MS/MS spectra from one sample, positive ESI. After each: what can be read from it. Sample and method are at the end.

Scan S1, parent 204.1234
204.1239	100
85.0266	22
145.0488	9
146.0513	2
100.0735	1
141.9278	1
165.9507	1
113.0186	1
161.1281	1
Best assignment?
Ion formula C9H18NO4+; adduct and structure open. Confidence 1.00. Retention time: 20 s.
Assigned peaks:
- 85.0266: C4H5O2+
- 145.0488: C6H9O4+ (loss of C3H9N)
- 204.1239: C9H18NO4+ precursor

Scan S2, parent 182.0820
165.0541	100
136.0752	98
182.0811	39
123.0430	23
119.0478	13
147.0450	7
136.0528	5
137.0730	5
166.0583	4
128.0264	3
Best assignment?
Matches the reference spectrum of Tyrosine. Formula C9H11NO3, ion [M+H]+, structure NC(Cc1ccc(O)cc1)C(=O)O. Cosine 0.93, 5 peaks. Retention time: 24 s.
Assigned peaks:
- 119.0478: C8H7O+ (loss of CH5NO2)
- 123.0430: C7H7O2+ (loss of C2H5NO)
- 136.0752: C8H10NO+ (loss of CH2O2)
- 147.0450: C9H7O2+ (loss of H2O + NH3)
- 165.0541: C9H9O3+ (loss of NH3)
- 182.0811: C9H12NO3+ precursor

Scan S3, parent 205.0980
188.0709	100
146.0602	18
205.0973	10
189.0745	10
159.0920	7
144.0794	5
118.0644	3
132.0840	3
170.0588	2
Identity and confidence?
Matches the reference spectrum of Tryptophan. Formula C11H12N2O2, ion [M+H]+, structure NC(Cc1c[nH]c2ccccc12)C(=O)O. Could also be O=C(O)CNCc1c[nH]c2ccccc12. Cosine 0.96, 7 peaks. Retention time: 76 s.
Assigned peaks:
- 118.0644: C8H8N+ (loss of C3H5NO2)
- 144.0794: C10H10N+ (loss of CH3NO2)
- 146.0602: C9H8NO+ (loss of C2H5NO)
- 159.0920: C10H11N2+ (loss of CH2O2)
- 170.0588: C11H8NO+ (loss of H2O + NH3)
- 188.0709: C11H10NO2+ (loss of NH3)
- 205.0973: C11H13N2O2+ precursor

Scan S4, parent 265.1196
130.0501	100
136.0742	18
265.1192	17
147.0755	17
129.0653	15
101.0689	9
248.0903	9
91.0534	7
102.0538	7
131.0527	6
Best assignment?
C13H16N2O4, seen as [M+H]+. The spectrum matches Phenylacetylglutamine, NC(=O)CCC(NC(=O)Cc1ccccc1)C(=O)O (MSI level 2). Retention time: 131 s.
Assigned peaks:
- 91.0534: C7H7+ benzyl/tropylium
- 102.0538: C4H8NO2+
- 129.0653: C5H9N2O2+
- 130.0501: C5H8NO3+ from *C(CCC(N)=O)C(=O)O
- 136.0742: C8H10NO+ from *NC(=O)Cc1ccccc1
- 147.0755: C5H11N2O3+ from *NC(CCC(N)=O)C(=O)O
- 248.0903: C13H14NO4+ (loss of NH3)
- 265.1192: C13H17N2O4+ precursor

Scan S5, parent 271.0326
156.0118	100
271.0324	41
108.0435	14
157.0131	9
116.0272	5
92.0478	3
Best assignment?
Putatively sulfamethizole (C9H10N4O2S2, [M+H]+): Cc1nnc(NS(=O)(=O)c2ccc(N)cc2)s1. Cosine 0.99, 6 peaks. Retention time: 147 s.
Assigned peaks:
- 92.0478: C6H6N+ from *c1ccc(N)cc1
- 108.0435: C6H6NO+
- 116.0272: C3H6N3S+
- 156.0118: C6H6NO2S+ from *S(=O)(=O)c1ccc(N)cc1
- 271.0324: C9H11N4O2S2+ precursor

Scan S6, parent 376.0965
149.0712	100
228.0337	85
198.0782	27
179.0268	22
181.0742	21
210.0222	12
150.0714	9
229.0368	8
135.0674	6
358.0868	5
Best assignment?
Level 2: C17H17N3O5S | [M+H]+ | COc1ccc2[nH]c(S(=O)Cc3ncc(C(=O)O)c(OC)c3C)nc2c1. Retention time: 155 s.
Assigned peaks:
- 149.0712: C8H9N2O+ from *c1nc2cc(OC)ccc2[nH]1
- 179.0268: C8H7N2OS+
- 181.0742: C12H9N2+
- 210.0222: C9H8NO3S+
- 228.0337: C9H10NO4S+ from *S(=O)Cc1ncc(C(=O)O)c(OC)c1C
- 358.0868: C17H16N3O4S+ (loss of H2O)

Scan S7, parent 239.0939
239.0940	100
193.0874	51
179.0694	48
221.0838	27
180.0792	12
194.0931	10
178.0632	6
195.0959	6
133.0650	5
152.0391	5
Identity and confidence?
Ion C12H15O5+, likely [M+H]+ of C12H14O5; structure open. Confidence 0.93. Retention time: 162 s.
Assigned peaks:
- 133.0650: C9H9O+
- 179.0694: C10H11O3+ (loss of C2H4O2)
- 193.0874: C11H13O3+ (loss of CH2O2)
- 239.0940: C12H15O5+ precursor
Chance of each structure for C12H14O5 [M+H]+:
- 3-carboxy-4-methyl-5-propylene-2-furanpropanoic acid, CC=Cc1oc(CCC(=O)O)c(C(=O)O)c1C 0.20
- 3,4-dimethyl-5-carboxyethyl-2-furanacrylic acid, Cc1c(C=CC(=O)O)oc(CCC(=O)O)c1C 0.04
- not listed 0.76

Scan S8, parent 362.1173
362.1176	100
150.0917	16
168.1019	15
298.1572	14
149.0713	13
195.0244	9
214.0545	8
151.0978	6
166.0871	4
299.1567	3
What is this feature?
Level 3: C17H19N3O4S | [M+H]+ | Omeprazole sulfone or isomer | COc1ccc2[nH]c(S(=O)(=O)Cc3ncc(C)c(OC)c3C)nc2c1. Retention time: 181 s.
Assigned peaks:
- 149.0713: C8H9N2O+
- 150.0917: C9H12NO+
- 166.0871: C9H12NO2+
- 168.1019: C9H14NO2+
- 214.0545: C9H12NO3S+
- 298.1572: C17H20N3O2+ (loss of O2S)
- 362.1176: C17H20N3O4S+ precursor

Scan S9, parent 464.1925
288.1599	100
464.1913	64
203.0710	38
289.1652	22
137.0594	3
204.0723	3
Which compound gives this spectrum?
Ion C23H30NO9+, likely [M+H]+ of C23H29NO9; structure open. Confidence 0.96. Retention time: 181 s.
Assigned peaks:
- 203.0710: C12H11O3+
- 288.1599: C17H22NO3+
- 464.1913: C23H30NO9+ precursor
Chance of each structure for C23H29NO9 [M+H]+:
- COc1cc(C=CC=CC(=O)N2CCCCC2)ccc1OC1OC(C(=O)O)C(O)C(O)C1O (in silico) 0.20
- not listed 0.80

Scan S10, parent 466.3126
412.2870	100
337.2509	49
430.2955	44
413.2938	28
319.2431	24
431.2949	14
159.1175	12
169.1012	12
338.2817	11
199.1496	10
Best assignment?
[M+H]+ of C26H43NO6. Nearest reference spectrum glycocholic acid, OC1CC2CC(O)CCC2(C)C2CC(O)C3(C)C(C(C)CCC(=O)NCC(=O)O)CCC3C12; the fit is partial, so an isomer is as likely. Retention time: 204 s.
Assigned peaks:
- 159.1175: C12H15+
- 169.1012: C13H13+
- 199.1496: C15H19+
- 319.2431: C24H31+
- 337.2509: C24H33O+
- 412.2870: C26H38NO3+ (loss of 3 H2O)
- 430.2955: C26H40NO4+ (loss of 2 H2O)

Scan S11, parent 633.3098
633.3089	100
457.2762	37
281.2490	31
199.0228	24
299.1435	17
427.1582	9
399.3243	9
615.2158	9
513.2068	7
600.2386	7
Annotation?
Unassigned. Retention time: 209 s.

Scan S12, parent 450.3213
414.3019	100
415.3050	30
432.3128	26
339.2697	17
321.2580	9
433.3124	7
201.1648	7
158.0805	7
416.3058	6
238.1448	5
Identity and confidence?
C26H43NO5, [M+H]+: Glycoursodeoxycholic acid or an isomer (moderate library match). OC1CC2CC(O)CCC2(C)C2CCC3(C)C(C(C)CCC(=O)NCC(=O)O)CCC3C12 The isomer Glycohyodeoxycholic acid (CC(CCC(=O)NCC(=O)O)C1CCC2C3CC(O)C4CC(O)CCC4(C)C3CCC12C) fits about as well. Retention time: 222 s.
Assigned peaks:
- 158.0805: C7H12NO3+
- 201.1648: C15H21+
- 238.1448: C13H20NO3+
- 321.2580: C24H33+
- 339.2697: C24H35O+
- 414.3019: C26H40NO3+ (loss of 2 H2O)
- 432.3128: C26H42NO4+ (loss of H2O)

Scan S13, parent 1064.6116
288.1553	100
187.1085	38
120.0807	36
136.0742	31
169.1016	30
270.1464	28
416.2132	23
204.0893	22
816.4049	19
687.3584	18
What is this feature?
Unknown. Retention time: 226 s.

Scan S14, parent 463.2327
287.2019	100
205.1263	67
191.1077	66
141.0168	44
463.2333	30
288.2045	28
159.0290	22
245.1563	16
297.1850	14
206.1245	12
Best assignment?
Ion formula C25H35O8+; adduct and structure open. Confidence 0.97. Retention time: 227 s.
Assigned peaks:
- 141.0168: C6H5O4+
- 159.0290: C6H7O5+
- 191.1077: C12H15O2+
- 245.1563: C16H21O2+
- 287.2019: C19H27O2+
- 297.1850: C20H25O2+
- 463.2333: C25H35O8+ precursor

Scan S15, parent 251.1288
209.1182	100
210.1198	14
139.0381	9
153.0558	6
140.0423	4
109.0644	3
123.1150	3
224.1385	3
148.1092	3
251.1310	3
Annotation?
Ion formula C14H19O4+; adduct and structure open. Confidence 1.00. Retention time: 231 s.
Assigned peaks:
- 139.0381: C7H7O3+
- 153.0558: C8H9O3+ (loss of C6H10O)
- 209.1182: C12H17O3+ (loss of C2H2O)
Chance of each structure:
- CCCCCc1oc(CCC(=O)O)c(C(=O)O)c1C as [M+H-H2O]+ 0.12
- (7-methoxy-2,2-dimethyl-3,4-dihydrochromen-6-yl) acetate, COc1cc2c(cc1OC(C)=O)CCC(C)(C)O2 as [M+H]+ 0.10
- not listed 0.78

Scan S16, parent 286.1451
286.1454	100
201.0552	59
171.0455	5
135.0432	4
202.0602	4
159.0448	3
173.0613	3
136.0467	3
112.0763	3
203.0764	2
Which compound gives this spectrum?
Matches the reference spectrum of Piperine. Formula C17H19NO3, ion [M+H]+, structure C1CCCN(C(=O)C=CC=Cc2ccc3c(c2)OCO3)C1. Stereochemistry is not determined. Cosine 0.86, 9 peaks. Retention time: 235 s.
Assigned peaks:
- 112.0763: C6H10NO+ from *C(=O)N1CCCCC1
- 135.0432: C8H7O2+
- 159.0448: C10H7O2+
- 171.0455: C11H7O2+
- 173.0613: C11H9O2+ from *C=CC=Cc1ccc2c(c1)OCO2
- 201.0552: C12H9O3+ from *C(=O)C=CC=Cc1ccc2c(c1)OCO2
- 286.1454: C17H20NO3+ precursor

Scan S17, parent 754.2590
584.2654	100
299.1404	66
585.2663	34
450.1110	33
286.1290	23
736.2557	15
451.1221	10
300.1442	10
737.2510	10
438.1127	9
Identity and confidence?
No annotation. Retention time: 235 s.

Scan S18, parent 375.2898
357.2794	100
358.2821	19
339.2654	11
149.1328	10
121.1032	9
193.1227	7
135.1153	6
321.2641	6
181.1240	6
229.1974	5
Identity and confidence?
Ion formula C24H39O3+; adduct and structure open. Confidence 0.98. Retention time: 244 s.
Assigned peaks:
- 135.1153: C10H15+
- 149.1328: C11H17+
- 181.1240: C11H17O2+
- 193.1227: C12H17O2+
- 229.1974: C17H25+
- 339.2654: C24H35O+ (loss of 2 H2O)
- 357.2794: C24H37O2+ (loss of H2O)

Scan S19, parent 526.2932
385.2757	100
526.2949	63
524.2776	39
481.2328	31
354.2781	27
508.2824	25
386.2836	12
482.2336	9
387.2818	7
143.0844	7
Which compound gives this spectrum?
Level 3: LPE 22:6 | C27H44NO7P | [M+H]+. The chain is known only by its carbons and double bonds. Retention time: 252 s.
Assigned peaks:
- 143.0844: C11H11+
- 385.2757: C25H37O3+
- 386.2836: C21H41NO3P+
- 481.2328: C25H38O7P+ (loss of C2H7N)
- 508.2824: C27H43NO6P+ (loss of H2O)
- 526.2949: C27H45NO7P+ precursor

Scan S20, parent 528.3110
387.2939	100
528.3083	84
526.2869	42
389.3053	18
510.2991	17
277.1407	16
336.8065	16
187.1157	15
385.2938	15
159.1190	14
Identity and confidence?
[M+H]+ of LPE 22:5, C27H46NO7P (rule-based lipid annotation). The chain is known only by its carbons and double bonds. Retention time: 257 s.
Assigned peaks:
- 277.1407: C16H21O4+
- 389.3053: C25H41O3+
- 510.2991: C27H45NO6P+ (loss of H2O)
- 528.3083: C27H47NO7P+ precursor

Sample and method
Source: Homo sapiens
Mass spectrometer: maXis
Preparation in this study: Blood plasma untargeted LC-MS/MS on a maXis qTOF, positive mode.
Clinical group: after antibiotics
Material: blood plasma
Method: LC-MS/MS positive mode maXis
Time: 060 min after dosing
Treatment: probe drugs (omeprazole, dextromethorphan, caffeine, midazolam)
Data set: INN - Drug Metabolism Blood
Repository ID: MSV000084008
